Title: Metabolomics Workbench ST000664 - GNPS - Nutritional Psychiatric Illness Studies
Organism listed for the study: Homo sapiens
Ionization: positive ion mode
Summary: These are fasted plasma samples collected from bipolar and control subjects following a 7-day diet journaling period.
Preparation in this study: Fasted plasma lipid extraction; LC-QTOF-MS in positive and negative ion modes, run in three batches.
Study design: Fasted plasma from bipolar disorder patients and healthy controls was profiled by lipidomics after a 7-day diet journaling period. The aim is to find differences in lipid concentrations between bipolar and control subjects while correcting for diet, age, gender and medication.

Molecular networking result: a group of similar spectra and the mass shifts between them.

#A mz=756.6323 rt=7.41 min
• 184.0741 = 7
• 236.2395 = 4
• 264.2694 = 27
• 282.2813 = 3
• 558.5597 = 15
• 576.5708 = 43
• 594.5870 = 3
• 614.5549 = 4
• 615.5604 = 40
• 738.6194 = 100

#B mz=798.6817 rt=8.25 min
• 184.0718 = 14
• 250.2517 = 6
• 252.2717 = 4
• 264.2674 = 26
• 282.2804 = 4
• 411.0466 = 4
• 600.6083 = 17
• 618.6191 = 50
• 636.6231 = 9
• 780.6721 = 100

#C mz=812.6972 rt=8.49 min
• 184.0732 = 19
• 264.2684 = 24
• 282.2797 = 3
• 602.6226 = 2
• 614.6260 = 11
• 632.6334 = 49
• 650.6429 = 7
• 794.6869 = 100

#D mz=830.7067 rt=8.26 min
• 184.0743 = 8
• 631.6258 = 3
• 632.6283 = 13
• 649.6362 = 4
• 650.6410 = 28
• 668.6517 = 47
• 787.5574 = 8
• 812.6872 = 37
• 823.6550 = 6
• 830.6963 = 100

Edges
B to C: +14.0155, +CH2
B to D: +32.0250, +CH4O
A to C: +56.0649, +C4H8

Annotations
B: Likely formula C47H91NO8 ([M+H]+, ion C47H92NO8+).
C: Likely formula C48H93NO8 ([M+H]+, ion C48H94NO8+). Likely class: Sphingolipids.
D: Ion formula C48H96NO9+; adduct and structure open.
A: Likely formula C44H85NO8 ([M+H]+, ion C44H86NO8+).
